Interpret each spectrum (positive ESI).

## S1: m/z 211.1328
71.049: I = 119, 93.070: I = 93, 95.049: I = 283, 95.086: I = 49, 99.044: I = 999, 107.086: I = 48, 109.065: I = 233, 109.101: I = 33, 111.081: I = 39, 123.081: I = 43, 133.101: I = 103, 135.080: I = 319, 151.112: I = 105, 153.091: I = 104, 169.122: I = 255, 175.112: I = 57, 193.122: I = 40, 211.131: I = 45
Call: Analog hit: 4-[(1S,2R,4S)-1,2,4-trihydroxy-2,6,6-trimethylcyclohexyl]but-3-en-2-one | CC(=O)C=CC1(O)C(C)(C)CC(O)CC1(C)O | [M+H-H2O]+ | delta -14.0157 | -CH2. Ion formula C12H19O3+. The scaffold is a hypothesis. Elutes at 1.8 min.
Assigned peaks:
m/z 211.131 precursor
m/z 193.122 C12H17O2+ (H2O lost)
m/z 169.122 C10H17O2+ (C2H2O lost)
m/z 153.091 C9H13O2+ (C3H6O lost)
m/z 151.112 C10H15O+ (C2H4O2 lost)
m/z 135.080 C9H11O+ (C3H8O2 lost)
m/z 109.101 C8H13+
m/z 109.065 C7H9O+
m/z 107.086 C8H11+
m/z 99.044 C5H7O2+
m/z 95.086 C7H11+
m/z 95.049 C6H7O+
m/z 93.070 C7H9+
m/z 71.049 C4H7O+

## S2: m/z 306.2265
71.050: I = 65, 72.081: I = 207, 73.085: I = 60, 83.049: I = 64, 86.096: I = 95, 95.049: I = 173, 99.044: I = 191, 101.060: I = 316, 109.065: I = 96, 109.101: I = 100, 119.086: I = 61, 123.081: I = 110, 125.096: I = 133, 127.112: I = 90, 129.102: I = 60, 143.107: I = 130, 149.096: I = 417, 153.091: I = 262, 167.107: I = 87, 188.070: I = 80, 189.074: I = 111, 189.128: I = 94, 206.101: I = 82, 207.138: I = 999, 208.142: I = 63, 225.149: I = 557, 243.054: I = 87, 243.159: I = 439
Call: Composition C15H32NO5+; not identified further. Elutes at 2.0 min.
Assigned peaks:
m/z 243.159 C13H23O4+ (C2H9NO lost)
m/z 225.149 C13H21O3+ (C2H11NO2 lost)
m/z 207.138 C13H19O2+ (C2H13NO3 lost)
m/z 189.128 C13H17O+
m/z 167.107 C10H15O2+
m/z 153.091 C9H13O2+
m/z 149.096 C10H13O+
m/z 143.107 C8H15O2+
m/z 127.112 C8H15O+
m/z 119.086 C9H11+
m/z 109.101 C8H13+
m/z 109.065 C7H9O+
m/z 101.060 C5H9O2+
m/z 99.044 C5H7O2+
m/z 95.049 C6H7O+
m/z 83.049 C5H7O+
m/z 71.050 C4H7O+

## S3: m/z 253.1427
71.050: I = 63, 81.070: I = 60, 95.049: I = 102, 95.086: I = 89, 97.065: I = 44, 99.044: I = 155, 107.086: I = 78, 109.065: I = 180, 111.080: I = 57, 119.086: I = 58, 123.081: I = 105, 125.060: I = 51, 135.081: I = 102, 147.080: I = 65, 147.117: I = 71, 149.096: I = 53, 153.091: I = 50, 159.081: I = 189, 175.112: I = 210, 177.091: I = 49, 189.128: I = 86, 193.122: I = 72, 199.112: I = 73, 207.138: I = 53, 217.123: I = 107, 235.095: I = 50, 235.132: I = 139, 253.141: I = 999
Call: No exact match. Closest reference: artemisinin, CC1CCC2C(C)C(=O)OC3OC4(C)CCC1C32OO4 ([M+H-H2O]+ 265.1434), shifted by -12.0000 (-C). Ion formula C14H21O4+. Treat the relationship as a lead only. Elutes at 2.0 min.
Assigned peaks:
m/z 253.141 precursor
m/z 235.132 C14H19O3+ (H2O lost)
m/z 217.123 C14H17O2+ (2 H2O lost)
m/z 207.138 C13H19O2+ (CH2O2 lost)
m/z 199.112 C14H15O+ (3 H2O lost)
m/z 193.122 C12H17O2+ (C2H4O2 lost)
m/z 189.128 C13H17O+ (CH2O2 + H2O lost)
m/z 177.091 C11H13O2+ (C3H8O2 lost)
m/z 175.112 C12H15O+ (C2H6O3 lost)
m/z 159.081 C11H11O+ (C3H10O3 lost)
m/z 153.091 C9H13O2+
m/z 149.096 C10H13O+
m/z 147.117 C11H15+
m/z 147.080 C10H11O+
m/z 135.081 C9H11O+
m/z 125.060 C7H9O2+
m/z 119.086 C9H11+
m/z 111.080 C7H11O+
m/z 109.065 C7H9O+
m/z 107.086 C8H11+
m/z 99.044 C5H7O2+
m/z 97.065 C6H9O+
m/z 95.086 C7H11+
m/z 95.049 C6H7O+
m/z 81.070 C6H9+
m/z 71.050 C4H7O+

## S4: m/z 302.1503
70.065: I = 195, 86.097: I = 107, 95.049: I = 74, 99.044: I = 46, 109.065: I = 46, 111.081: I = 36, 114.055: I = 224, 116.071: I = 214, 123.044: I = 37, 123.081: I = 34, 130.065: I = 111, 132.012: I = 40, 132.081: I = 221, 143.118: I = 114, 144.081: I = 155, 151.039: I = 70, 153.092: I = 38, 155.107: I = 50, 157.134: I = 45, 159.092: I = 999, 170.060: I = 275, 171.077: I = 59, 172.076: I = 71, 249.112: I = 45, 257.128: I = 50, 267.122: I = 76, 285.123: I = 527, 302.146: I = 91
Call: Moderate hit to trp-pro, NC(Cc1c[nH]c2ccccc12)C(=O)N1CCCC1C(=O)O; C16H19N3O3 as [M+H]+. The formula is firmer than the structure. Belongs to Carboxylic acids and derivatives. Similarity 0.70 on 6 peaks. Elutes at 2.1 min.
Assigned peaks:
m/z 285.123 C16H17N2O3+ (NH3 lost)
m/z 257.128 C15H17N2O2+ (CH3NO lost)
m/z 170.060 C11H8NO+
m/z 159.092 C10H11N2+
m/z 144.081 C10H10N+
m/z 132.081 C9H10N+

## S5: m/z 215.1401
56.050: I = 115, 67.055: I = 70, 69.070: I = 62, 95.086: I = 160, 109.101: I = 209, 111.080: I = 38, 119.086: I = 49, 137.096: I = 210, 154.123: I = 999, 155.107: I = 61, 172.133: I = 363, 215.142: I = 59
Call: C10H19N2O3+; most likely C10H18N2O3 as [M+H]+. No structure assigned. Elutes at 2.2 min.
Possible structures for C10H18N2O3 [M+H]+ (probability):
Dethiobiotin, CC1NC(=O)NC1CCCCCC(=O)O 0.38
2-[1-[(carbamoylamino)methyl]cyclohexyl]acetic acid, NC(=O)NCC1(CC(=O)O)CCCCC1 0.04
other 0.58
Assigned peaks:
m/z 215.142 precursor
m/z 172.133 C9H18NO2+ (HNCO lost)
m/z 155.107 C9H15O2+ (CH4N2O lost)
m/z 154.123 C9H16NO+ (CH3NO2 lost)
m/z 137.096 C9H13O+ (CH6N2O2 lost)
m/z 119.086 C9H11+ (CH8N2O3 lost)
m/z 109.101 C8H13+
m/z 95.086 C7H11+
m/z 69.070 C5H9+
m/z 67.055 C5H7+
m/z 56.050 C3H6N+

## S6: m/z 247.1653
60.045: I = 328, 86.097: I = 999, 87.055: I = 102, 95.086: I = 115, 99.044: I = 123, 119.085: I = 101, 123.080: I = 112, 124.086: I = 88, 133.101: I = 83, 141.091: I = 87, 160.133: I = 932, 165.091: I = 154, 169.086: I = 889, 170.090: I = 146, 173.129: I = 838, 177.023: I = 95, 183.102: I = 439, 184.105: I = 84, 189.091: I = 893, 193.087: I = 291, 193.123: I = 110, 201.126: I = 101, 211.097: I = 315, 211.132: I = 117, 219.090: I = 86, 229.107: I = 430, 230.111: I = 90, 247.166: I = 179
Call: C11H23N2O4+; most likely C11H22N2O4 as [M+H]+. No structure assigned. Likely class: Carboxylic acids and derivatives. Elutes at 2.2 min.
Assigned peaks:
m/z 247.166 precursor
m/z 183.102 C10H15O3+ (CH8N2O lost)
m/z 173.129 C8H17N2O2+ (C3H6O2 lost)
m/z 169.086 C9H13O3+ (C2H10N2O lost)
m/z 165.091 C10H13O2+ (CH10N2O2 lost)
m/z 160.133 C8H18NO2+ (C3H5NO2 lost)
m/z 141.091 C8H13O2+
m/z 119.085 C9H11+
m/z 99.044 C5H7O2+
m/z 95.086 C7H11+
m/z 87.055 C3H7N2O+
m/z 86.097 C5H12N+
m/z 60.045 C2H6NO+

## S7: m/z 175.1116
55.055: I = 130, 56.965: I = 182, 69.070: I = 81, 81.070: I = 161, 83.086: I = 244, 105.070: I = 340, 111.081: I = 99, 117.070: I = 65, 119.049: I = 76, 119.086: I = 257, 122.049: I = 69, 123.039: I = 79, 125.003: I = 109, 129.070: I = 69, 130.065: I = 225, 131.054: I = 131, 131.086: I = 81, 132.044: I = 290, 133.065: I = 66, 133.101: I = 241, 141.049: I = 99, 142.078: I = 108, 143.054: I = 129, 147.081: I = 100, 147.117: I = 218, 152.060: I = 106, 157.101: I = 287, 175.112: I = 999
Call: Composition C12H15O+; not identified further. Elutes at 2.3 min.
Assigned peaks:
m/z 175.112 precursor
m/z 157.101 C12H13+ (H2O lost)
m/z 147.117 C11H15+ (CO lost)
m/z 147.081 C10H11O+ (C2H4 lost)
m/z 142.078 C11H10+•
m/z 133.065 C9H9O+ (C3H6 lost)
m/z 131.086 C10H11+ (C2H4O lost)
m/z 129.070 C10H9+ (C2H6O lost)
m/z 119.086 C9H11+ (C3H4O lost)
m/z 119.049 C8H7O+ (C4H8 lost)
m/z 117.070 C9H9+ (C3H6O lost)
m/z 111.081 C7H11O+ (C5H4 lost)
m/z 105.070 C8H9+ (C4H6O lost)
m/z 83.086 C6H11+ (C6H4O lost)
m/z 81.070 C6H9+ (C6H6O lost)
m/z 69.070 C5H9+
m/z 55.055 C4H7+

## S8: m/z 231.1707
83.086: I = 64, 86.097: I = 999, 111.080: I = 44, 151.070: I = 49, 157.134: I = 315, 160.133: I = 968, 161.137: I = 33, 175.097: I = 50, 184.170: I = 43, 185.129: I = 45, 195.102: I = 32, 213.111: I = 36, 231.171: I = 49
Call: C11H23N2O3+; most likely C11H22N2O3 as [M+H]+. No structure assigned. Likely class: Carboxylic acids and derivatives. Elutes at 2.3 min.
Possible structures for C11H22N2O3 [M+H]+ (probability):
CCOC(=O)C(CC(C)C)NC(=O)C(C)N 0.30
ethyl 2-[[(2S)-2-aminopropanoyl]amino]-3-methylpentanoate, CCOC(=O)C(NC(=O)C(C)N)C(C)CC 0.15
other 0.55
Assigned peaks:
m/z 231.171 precursor
m/z 185.129 C9H17N2O2+ (C2H6O lost)
m/z 160.133 C8H18NO2+ (C3H5NO lost)
m/z 157.134 C8H17N2O+ (C3H6O2 lost)
m/z 111.080 C7H11O+
m/z 86.097 C5H12N+
m/z 83.086 C6H11+

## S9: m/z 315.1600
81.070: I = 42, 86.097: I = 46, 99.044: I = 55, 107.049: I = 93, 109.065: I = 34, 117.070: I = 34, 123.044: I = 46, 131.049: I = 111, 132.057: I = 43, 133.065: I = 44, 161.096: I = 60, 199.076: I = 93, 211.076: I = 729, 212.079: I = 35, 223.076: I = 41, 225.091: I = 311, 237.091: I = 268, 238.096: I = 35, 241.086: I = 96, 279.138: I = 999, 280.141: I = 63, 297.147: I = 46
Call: Composition C19H23O4+; not identified further. Elutes at 2.3 min.
Assigned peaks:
m/z 297.147 C19H21O3+ (H2O lost)
m/z 279.138 C19H19O2+ (2 H2O lost)
m/z 241.086 C15H13O3+ (C4H10O lost)
m/z 237.091 C16H13O2+ (C3H10O2 lost)
m/z 225.091 C15H13O2+ (C4H10O2 lost)
m/z 211.076 C14H11O2+
m/z 199.076 C13H11O2+
m/z 161.096 C11H13O+
m/z 133.065 C9H9O+
m/z 131.049 C9H7O+
m/z 123.044 C7H7O2+
m/z 107.049 C7H7O+
m/z 99.044 C5H7O2+
m/z 81.070 C6H9+

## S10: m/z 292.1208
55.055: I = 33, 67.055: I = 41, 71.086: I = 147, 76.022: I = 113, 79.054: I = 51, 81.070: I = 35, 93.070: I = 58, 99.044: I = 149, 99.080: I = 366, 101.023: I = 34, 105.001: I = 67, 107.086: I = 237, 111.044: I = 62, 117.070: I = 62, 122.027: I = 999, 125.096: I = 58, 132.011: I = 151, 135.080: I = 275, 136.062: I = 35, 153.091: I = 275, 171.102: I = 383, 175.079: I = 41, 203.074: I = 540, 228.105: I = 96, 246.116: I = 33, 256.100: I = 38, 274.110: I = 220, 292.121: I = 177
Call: C12H22NO5S+; most likely C12H21NO5S as [M+H]+. No structure assigned. Likely class: Carboxylic acids and derivatives. Elutes at 2.5 min.
Assigned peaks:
m/z 292.121 precursor
m/z 274.110 C12H20NO4S+ (H2O lost)
m/z 228.105 C11H18NO2S+ (CH2O2 + H2O lost)
m/z 203.074 C9H15O3S+ (C3H7NO2 lost)
m/z 175.079 C8H15O2S+
m/z 171.102 C9H15O3+
m/z 153.091 C9H13O2+
m/z 135.080 C9H11O+
m/z 132.011 C4H6NO2S+
m/z 122.027 C3H8NO2S+
m/z 117.070 C9H9+
m/z 111.044 C6H7O2+
m/z 107.086 C8H11+
m/z 105.001 C3H5O2S+
m/z 99.080 C6H11O+
m/z 99.044 C5H7O2+
m/z 93.070 C7H9+
m/z 79.054 C6H7+
m/z 76.022 C2H6NS+
m/z 71.086 C5H11+
m/z 67.055 C5H7+

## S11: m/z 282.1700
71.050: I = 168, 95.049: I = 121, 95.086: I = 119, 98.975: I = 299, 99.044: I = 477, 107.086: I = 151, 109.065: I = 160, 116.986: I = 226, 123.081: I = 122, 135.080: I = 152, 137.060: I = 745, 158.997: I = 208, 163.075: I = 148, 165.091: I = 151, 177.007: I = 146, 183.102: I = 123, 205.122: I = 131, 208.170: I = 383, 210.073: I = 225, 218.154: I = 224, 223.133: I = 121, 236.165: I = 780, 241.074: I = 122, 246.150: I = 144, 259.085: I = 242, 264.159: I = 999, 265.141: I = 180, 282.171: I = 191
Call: Composition C15H24NO4+; not identified further. Elutes at 2.6 min.
Assigned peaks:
m/z 282.171 precursor
m/z 264.159 C15H22NO3+ (H2O lost)
m/z 246.150 C15H20NO2+ (2 H2O lost)
m/z 236.165 C14H22NO2+ (CH2O2 lost)
m/z 223.133 C13H19O3+ (C2H5NO lost)
m/z 218.154 C14H20NO+ (CH2O2 + H2O lost)
m/z 208.170 C13H22NO+ (C2H2O3 lost)
m/z 205.122 C13H17O2+ (C2H7NO2 lost)
m/z 183.102 C10H15O3+ (C5H9NO lost)
m/z 165.091 C10H13O2+
m/z 163.075 C10H11O2+
m/z 137.060 C8H9O2+
m/z 135.080 C9H11O+
m/z 109.065 C7H9O+
m/z 107.086 C8H11+
m/z 99.044 C5H7O2+
m/z 95.086 C7H11+
m/z 95.049 C6H7O+
m/z 71.050 C4H7O+

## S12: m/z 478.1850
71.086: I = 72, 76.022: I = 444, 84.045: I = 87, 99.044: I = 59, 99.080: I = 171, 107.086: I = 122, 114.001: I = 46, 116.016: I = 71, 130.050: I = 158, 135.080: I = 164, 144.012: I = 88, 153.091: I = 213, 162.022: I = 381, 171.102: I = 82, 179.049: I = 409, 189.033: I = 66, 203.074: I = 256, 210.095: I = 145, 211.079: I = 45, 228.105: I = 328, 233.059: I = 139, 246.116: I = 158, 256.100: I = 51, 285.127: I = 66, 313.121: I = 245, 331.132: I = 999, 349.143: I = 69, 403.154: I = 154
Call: C19H32N3O9S+; most likely C19H31N3O9S as [M+H]+. No structure assigned. Likely class: Carboxylic acids and derivatives. Elutes at 2.6 min.
Possible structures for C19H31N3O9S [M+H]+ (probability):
CCCCCC(=O)C(CC(=O)O)SCC(NC(=O)CCC(N)C(=O)O)C(=O)NCC(=O)O (in silico) 0.05
NC(CCC(=O)NC(CSC1CC(=O)OC1CCCCCO)C(=O)NCC(=O)O)C(=O)O (in silico) 0.04
CCCCCC(=O)CC(SCC(NC(=O)CCC(N)C(=O)O)C(=O)NCC(=O)O)C(=O)O (in silico) 0.03
other 0.88
Assigned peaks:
m/z 403.154 C17H27N2O7S+ (C2H5NO2 lost)
m/z 349.143 C14H25N2O6S+
m/z 331.132 C14H23N2O5S+
m/z 313.121 C14H21N2O4S+
m/z 285.127 C13H21N2O3S+
m/z 256.100 C12H18NO3S+
m/z 246.116 C11H20NO3S+
m/z 228.105 C11H18NO2S+
m/z 211.079 C11H15O2S+
m/z 210.095 C11H16NOS+
m/z 203.074 C9H15O3S+
m/z 171.102 C9H15O3+
m/z 162.022 C5H8NO3S+
m/z 153.091 C9H13O2+
m/z 144.012 C5H6NO2S+
m/z 135.080 C9H11O+
m/z 130.050 C5H8NO3+
m/z 116.016 C4H6NOS+
m/z 114.001 C4H4NOS+
m/z 107.086 C8H11+
m/z 99.080 C6H11O+
m/z 99.044 C5H7O2+
m/z 84.045 C4H6NO+
m/z 76.022 C2H6NS+
m/z 71.086 C5H11+

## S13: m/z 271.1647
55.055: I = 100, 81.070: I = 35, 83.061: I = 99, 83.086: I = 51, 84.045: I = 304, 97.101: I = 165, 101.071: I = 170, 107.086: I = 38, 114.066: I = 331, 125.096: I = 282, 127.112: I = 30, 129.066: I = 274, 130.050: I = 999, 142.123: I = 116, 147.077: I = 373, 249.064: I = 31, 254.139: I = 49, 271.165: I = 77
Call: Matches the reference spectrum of FA 8:1 amide of glutamine: C13H22N2O4, ion [M+H]+. Elutes at 2.7 min.
Assigned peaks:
m/z 271.165 precursor
m/z 254.139 C13H20NO4+ (NH3 lost)
m/z 147.077 C5H11N2O3+
m/z 142.123 C8H16NO+
m/z 130.050 C5H8NO3+
m/z 129.066 C5H9N2O2+
m/z 107.086 C8H11+
m/z 101.071 C4H9N2O+
m/z 97.101 C7H13+
m/z 84.045 C4H6NO+
m/z 83.086 C6H11+
m/z 83.061 C4H7N2+
m/z 81.070 C6H9+
m/z 55.055 C4H7+

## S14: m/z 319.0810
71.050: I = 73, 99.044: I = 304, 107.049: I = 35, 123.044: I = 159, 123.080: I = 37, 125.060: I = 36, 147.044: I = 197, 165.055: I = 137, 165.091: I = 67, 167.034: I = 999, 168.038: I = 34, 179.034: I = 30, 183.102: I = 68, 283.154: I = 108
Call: C16H15O7+; most likely C16H14O7 as [M+H]+. No structure assigned. Likely class: Flavonoids. Elutes at 2.7 min.
Possible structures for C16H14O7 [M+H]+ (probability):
O=Cc1c(O)cc(O)c2c1OC(c1ccc(O)c(O)c1)C(O)C2 0.09
O=Cc1c(O)cc2c(c1O)CC(O)C(c1ccc(O)c(O)c1)O2 0.08
other 0.83
Assigned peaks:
m/z 167.034 C8H7O4+
m/z 165.055 C9H9O3+
m/z 147.044 C9H7O2+
m/z 123.044 C7H7O2+
m/z 99.044 C5H7O2+
m/z 71.050 C4H7O+

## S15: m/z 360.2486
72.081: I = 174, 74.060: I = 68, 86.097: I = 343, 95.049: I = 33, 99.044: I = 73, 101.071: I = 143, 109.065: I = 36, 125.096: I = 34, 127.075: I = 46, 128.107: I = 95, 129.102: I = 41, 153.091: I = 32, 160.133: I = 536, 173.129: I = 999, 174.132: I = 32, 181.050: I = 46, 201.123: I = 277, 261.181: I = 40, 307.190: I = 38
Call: C17H34N3O5+; most likely C17H33N3O5 as [M+H]+. No structure assigned. Elutes at 2.8 min.
Assigned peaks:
m/z 261.181 C12H25N2O4+ (C5H9NO lost)
m/z 201.123 C9H17N2O3+
m/z 181.050 C9H9O4+
m/z 173.129 C8H17N2O2+
m/z 160.133 C8H18NO2+
m/z 129.102 C6H13N2O+
m/z 128.107 C7H14NO+
m/z 127.075 C7H11O2+
m/z 101.071 C4H9N2O+
m/z 99.044 C5H7O2+
m/z 86.097 C5H12N+
m/z 74.060 C3H8NO+
m/z 72.081 C4H10N+

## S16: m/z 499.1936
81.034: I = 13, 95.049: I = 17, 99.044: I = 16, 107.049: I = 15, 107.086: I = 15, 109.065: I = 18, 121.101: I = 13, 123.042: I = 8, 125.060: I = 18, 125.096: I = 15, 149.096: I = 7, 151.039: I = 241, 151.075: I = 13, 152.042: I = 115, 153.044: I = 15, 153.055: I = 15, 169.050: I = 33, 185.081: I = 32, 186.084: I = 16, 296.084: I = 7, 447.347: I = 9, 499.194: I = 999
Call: C25H32NaO9+; most likely C25H32O9 as [M+Na]+. No structure assigned. Another ion of the same compound would help confirm this. Elutes at 3.0 min.
Assigned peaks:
m/z 499.194 precursor
m/z 185.081 C9H13O4+
m/z 169.050 C8H9O4+
m/z 153.055 C8H9O3+
m/z 151.075 C9H11O2+
m/z 151.039 C8H7O3+
m/z 125.060 C7H9O2+
m/z 109.065 C7H9O+
m/z 107.086 C8H11+
m/z 107.049 C7H7O+
m/z 99.044 C5H7O2+
m/z 95.049 C6H7O+
m/z 81.034 C5H5O+

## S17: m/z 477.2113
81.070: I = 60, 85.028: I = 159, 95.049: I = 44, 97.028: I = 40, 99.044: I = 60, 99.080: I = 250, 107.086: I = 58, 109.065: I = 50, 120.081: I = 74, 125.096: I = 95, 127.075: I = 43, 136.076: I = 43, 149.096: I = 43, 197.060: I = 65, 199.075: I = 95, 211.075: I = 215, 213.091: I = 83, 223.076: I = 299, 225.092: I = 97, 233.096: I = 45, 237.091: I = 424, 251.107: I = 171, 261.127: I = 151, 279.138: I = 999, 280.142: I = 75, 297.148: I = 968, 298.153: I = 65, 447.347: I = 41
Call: C25H33O9+; most likely C25H32O9 as [M+H]+. No structure assigned. Elutes at 3.0 min.
Assigned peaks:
m/z 297.148 C19H21O3+
m/z 279.138 C19H19O2+
m/z 261.127 C19H17O+
m/z 251.107 C17H15O2+
m/z 237.091 C16H13O2+
m/z 233.096 C17H13O+
m/z 225.092 C15H13O2+
m/z 223.076 C15H11O2+
m/z 213.091 C14H13O2+
m/z 211.075 C14H11O2+
m/z 199.075 C13H11O2+
m/z 197.060 C13H9O2+
m/z 149.096 C10H13O+
m/z 127.075 C7H11O2+
m/z 109.065 C7H9O+
m/z 107.086 C8H11+
m/z 99.080 C6H11O+
m/z 99.044 C5H7O2+
m/z 97.028 C5H5O2+
m/z 95.049 C6H7O+
m/z 85.028 C4H5O2+
m/z 81.070 C6H9+

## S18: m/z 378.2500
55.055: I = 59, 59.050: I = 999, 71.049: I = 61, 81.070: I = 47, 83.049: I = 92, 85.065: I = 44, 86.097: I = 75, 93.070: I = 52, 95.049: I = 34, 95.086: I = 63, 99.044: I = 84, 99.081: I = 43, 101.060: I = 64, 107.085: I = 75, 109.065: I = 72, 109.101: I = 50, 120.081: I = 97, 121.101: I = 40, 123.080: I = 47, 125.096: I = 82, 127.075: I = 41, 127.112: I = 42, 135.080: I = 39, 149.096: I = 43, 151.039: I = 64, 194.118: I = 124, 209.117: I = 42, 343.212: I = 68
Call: C18H36NO7+; most likely C18H32O7 as [M+NH4]+. No structure assigned. Elutes at 3.2 min.
Assigned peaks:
m/z 343.212 C18H31O6+ (H2O + NH3 lost)
m/z 194.118 C11H16NO2+
m/z 151.039 C8H7O3+
m/z 149.096 C10H13O+
m/z 127.112 C8H15O+
m/z 127.075 C7H11O2+
m/z 109.101 C8H13+
m/z 109.065 C7H9O+
m/z 107.085 C8H11+
m/z 101.060 C5H9O2+
m/z 99.081 C6H11O+
m/z 99.044 C5H7O2+
m/z 95.086 C7H11+
m/z 93.070 C7H9+
m/z 85.065 C5H9O+
m/z 83.049 C5H7O+
m/z 81.070 C6H9+
m/z 71.049 C4H7O+
m/z 59.050 C3H7O+
m/z 55.055 C4H7+

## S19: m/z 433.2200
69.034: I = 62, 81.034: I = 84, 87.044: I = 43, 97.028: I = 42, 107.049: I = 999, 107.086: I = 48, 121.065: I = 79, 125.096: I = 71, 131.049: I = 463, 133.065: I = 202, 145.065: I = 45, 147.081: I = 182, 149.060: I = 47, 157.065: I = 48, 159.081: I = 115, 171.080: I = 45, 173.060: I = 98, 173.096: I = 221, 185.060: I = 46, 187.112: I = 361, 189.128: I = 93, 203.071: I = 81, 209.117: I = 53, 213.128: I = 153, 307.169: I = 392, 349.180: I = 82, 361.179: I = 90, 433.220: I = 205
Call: Level 3: related to the [M+H]+ ion of 2-[1,7-bis(4-hydroxyphenyl)heptan-3-yloxy]-6-(hydroxymethyl)oxane-3,4,5-triol, OCC1OC(OC(CCCCc2ccc(O)cc2)CCc2ccc(O)cc2)C(O)C(O)C1O, with -CH2O (-30.0106 Da). Likely C24H32O7, observed as [M+H]+. Treat the relationship as a lead only. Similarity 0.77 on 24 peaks. Elutes at 3.2 min.
Assigned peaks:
m/z 433.220 precursor
m/z 349.180 C23H25O3+ (CH8O4 lost)
m/z 307.169 C21H23O2+
m/z 213.128 C15H17O+
m/z 203.071 C12H11O3+
m/z 189.128 C13H17O+
m/z 187.112 C13H15O+
m/z 185.060 C12H9O2+
m/z 173.096 C12H13O+
m/z 173.060 C11H9O2+
m/z 171.080 C12H11O+
m/z 159.081 C11H11O+
m/z 157.065 C11H9O+
m/z 149.060 C9H9O2+
m/z 147.081 C10H11O+
m/z 145.065 C10H9O+
m/z 133.065 C9H9O+
m/z 131.049 C9H7O+
m/z 121.065 C8H9O+
m/z 107.049 C7H7O+
m/z 97.028 C5H5O2+

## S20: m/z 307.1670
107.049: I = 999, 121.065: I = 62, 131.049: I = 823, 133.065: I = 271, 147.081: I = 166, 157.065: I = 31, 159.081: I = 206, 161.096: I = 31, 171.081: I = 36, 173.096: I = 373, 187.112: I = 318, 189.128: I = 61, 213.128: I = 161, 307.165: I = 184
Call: Composition C21H23O2+; not identified further. Elutes at 3.3 min.
Assigned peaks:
m/z 213.128 C15H17O+ (C6H6O lost)
m/z 189.128 C13H17O+
m/z 187.112 C13H15O+
m/z 173.096 C12H13O+
m/z 159.081 C11H11O+
m/z 147.081 C10H11O+
m/z 133.065 C9H9O+
m/z 131.049 C9H7O+
m/z 121.065 C8H9O+
m/z 107.049 C7H7O+

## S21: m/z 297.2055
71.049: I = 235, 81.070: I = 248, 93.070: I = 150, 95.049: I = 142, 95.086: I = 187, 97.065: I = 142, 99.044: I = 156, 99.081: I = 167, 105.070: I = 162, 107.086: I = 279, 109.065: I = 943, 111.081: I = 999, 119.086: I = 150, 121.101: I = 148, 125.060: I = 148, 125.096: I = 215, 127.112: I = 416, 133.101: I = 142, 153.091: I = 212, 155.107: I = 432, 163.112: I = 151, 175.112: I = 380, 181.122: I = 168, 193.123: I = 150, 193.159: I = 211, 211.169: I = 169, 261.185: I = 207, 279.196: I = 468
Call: Ion formula probably C17H29O4+. Elutes at 3.3 min.
Assigned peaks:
m/z 279.196 C17H27O3+ (H2O lost)
m/z 261.185 C17H25O2+ (2 H2O lost)
m/z 211.169 C13H23O2+ (C4H6O2 lost)
m/z 193.159 C13H21O+
m/z 193.123 C12H17O2+
m/z 181.122 C11H17O2+
m/z 163.112 C11H15O+
m/z 155.107 C9H15O2+
m/z 153.091 C9H13O2+
m/z 127.112 C8H15O+
m/z 125.060 C7H9O2+
m/z 119.086 C9H11+
m/z 111.081 C7H11O+
m/z 109.065 C7H9O+
m/z 107.086 C8H11+
m/z 105.070 C8H9+
m/z 99.081 C6H11O+
m/z 99.044 C5H7O2+
m/z 97.065 C6H9O+
m/z 95.086 C7H11+
m/z 95.049 C6H7O+
m/z 93.070 C7H9+
m/z 81.070 C6H9+
m/z 71.049 C4H7O+

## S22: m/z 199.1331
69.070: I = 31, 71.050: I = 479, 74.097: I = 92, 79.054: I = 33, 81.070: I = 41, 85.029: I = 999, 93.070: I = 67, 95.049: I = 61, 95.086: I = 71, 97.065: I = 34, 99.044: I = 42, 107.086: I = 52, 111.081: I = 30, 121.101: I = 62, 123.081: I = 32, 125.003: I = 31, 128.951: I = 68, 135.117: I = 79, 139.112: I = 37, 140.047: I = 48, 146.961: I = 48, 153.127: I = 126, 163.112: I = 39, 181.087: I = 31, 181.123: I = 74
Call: Composition C11H19O3+; not identified further. Elutes at 3.4 min.
Assigned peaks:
m/z 181.123 C11H17O2+ (H2O lost)
m/z 153.127 C10H17O+ (CH2O2 lost)
m/z 135.117 C10H15+ (CH2O2 + H2O lost)
m/z 107.086 C8H11+ (C3H8O3 lost)
m/z 99.044 C5H7O2+
m/z 95.086 C7H11+
m/z 95.049 C6H7O+
m/z 93.070 C7H9+
m/z 85.029 C4H5O2+
m/z 81.070 C6H9+
m/z 71.050 C4H7O+

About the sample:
Organism or sample type: Homo sapiens
Acquired on: Q Exactive
Sample metadata: clinical group: healthy; method: C18 positive ESI, Q Exactive; material: vagina; extract: ethanol-water (9:1)
Dataset: Amerindians UrbanizationGradient
